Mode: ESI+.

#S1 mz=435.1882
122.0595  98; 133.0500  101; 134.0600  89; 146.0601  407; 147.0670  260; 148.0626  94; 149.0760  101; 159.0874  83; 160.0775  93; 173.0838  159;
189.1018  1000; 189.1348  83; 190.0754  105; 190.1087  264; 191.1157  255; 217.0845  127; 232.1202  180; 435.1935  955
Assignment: Composition C25H27N2O5+; not identified further. Class: Lupin alkaloids. Retention 4.1 min.
Peak assignments: 435.1935 C25H27N2O5+ (precursor) | 232.1202 C10H18NO5+ | 190.1087 C8H16NO4+ | 189.1018 C11H13N2O+ | 160.0775 C10H10NO+ | 147.0670 C6H11O4+ | 146.0601 C9H8NO+ | 134.0600 C8H8NO+ | 133.0500 C5H9O4+ | 122.0595 C7H8NO+

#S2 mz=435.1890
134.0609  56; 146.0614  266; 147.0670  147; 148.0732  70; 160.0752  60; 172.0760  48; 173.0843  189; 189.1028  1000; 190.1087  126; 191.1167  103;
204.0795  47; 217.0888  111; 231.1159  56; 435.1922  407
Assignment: Composition C25H27N2O5+; not identified further. Class: Lupin alkaloids. Retention 4.1 min.
Peak assignments: 435.1922 C25H27N2O5+ (precursor) | 204.0795 C15H10N+ | 191.1167 C11H15N2O+ | 189.1028 C11H13N2O+ | 172.0760 C11H10NO+ | 160.0752 C10H10NO+ | 147.0670 C6H11O4+ | 146.0614 C9H8NO+ | 134.0609 C8H8NO+

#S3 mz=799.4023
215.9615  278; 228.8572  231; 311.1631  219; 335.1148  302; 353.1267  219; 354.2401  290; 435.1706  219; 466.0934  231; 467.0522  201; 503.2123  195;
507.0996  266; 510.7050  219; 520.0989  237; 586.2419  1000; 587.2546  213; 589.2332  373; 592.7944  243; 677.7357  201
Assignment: No annotation. Retention 4.5 min.

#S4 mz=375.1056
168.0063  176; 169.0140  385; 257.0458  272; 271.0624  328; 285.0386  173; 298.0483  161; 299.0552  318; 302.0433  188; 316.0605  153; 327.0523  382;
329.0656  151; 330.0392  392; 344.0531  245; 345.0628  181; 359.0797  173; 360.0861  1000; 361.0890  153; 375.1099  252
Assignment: Composition C19H19O8+; not identified further. Class: Flavonoids. Retention 5.0 min.
Peak assignments: 375.1099 C19H19O8+ (precursor) | 359.0797 C18H15O8+ | 345.0628 C17H13O8+ | 329.0656 C17H13O7+ | 327.0523 C17H11O7+ | 299.0552 C16H11O6+ | 285.0386 C15H9O6+ | 271.0624 C15H11O5+ | 257.0458 C14H9O5+ | 169.0140 C7H5O5+

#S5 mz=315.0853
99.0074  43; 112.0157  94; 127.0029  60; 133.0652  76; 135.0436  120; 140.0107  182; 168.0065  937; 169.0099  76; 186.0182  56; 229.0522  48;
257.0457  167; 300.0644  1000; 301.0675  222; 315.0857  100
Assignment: Level 2: Pectolinarigenin | C17H14O6 | [M+H]+ | c1(-c2cc(=O)c3c(O)c(OC)c(O)cc3o2)ccc(OC)cc1. Belongs to Flavonoids. Retention 5.2 min.
Peak assignments: 315.0857 C17H15O6+ (precursor) | 257.0457 C14H9O5+ | 229.0522 C13H9O4+ | 135.0436 C8H7O2+ | 133.0652 C9H9O+ | 127.0029 C5H3O4+ | 99.0074 C4H3O3+

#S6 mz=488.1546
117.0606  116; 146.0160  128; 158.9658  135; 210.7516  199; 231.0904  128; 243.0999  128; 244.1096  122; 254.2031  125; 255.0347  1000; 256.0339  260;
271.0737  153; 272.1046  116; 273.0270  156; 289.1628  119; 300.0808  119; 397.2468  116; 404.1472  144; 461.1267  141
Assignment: C28H23N3NaO4+; most likely C28H23N3O4 as [M+Na]+. No structure assigned. Class: Indoles and derivatives. This ion alone may not settle the call. Retention 5.8 min.

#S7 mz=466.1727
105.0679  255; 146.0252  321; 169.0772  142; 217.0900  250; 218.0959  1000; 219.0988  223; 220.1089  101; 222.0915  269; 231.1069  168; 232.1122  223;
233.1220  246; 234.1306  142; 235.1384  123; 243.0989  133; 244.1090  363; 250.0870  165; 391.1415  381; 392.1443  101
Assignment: C28H24N3O4+; most likely C28H23N3O4 as [M+H]+. No structure assigned. Class: Indoles and derivatives. Retention 5.8 min.
Peak assignments: 391.1415 C26H19N2O2+ | 250.0870 C16H12NO2+ | 244.1090 C13H14N3O2+ | 234.1306 C17H16N+ | 232.1122 C17H14N+ | 222.0915 C15H12NO+ | 220.1089 C11H14N3O2+ | 218.0959 C16H12N+ | 169.0772 C11H9N2+ | 105.0679 C3H9N2O2+

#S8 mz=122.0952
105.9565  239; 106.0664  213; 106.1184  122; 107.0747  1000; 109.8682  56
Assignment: C8H12N+; most likely C8H11N as [M+H]+. No structure assigned. Retention 8.0 min.
Ranked candidates for C8H11N [M+H]+: 13% 2,4,6-Trimethylpyridine, Cc1cc(C)nc(C)c1 | 6% N,N-Dimethylaniline, CN(C)c1ccccc1 | 81% other
Peak assignments: 106.0664 C7H8N+

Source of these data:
MS platform: maXis
Study design: Spectral library of NIH Natural Product Library compounds, each acquired as a single pure compound at 10 µM in methanol by LC-MS/MS. There is no biological comparison; the runs serve as reference spectra.
Material: natural product library compound MLS000863593
Method: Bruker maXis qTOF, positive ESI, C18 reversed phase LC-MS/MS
Run type: standard
Data set: NIH Natural Products Library
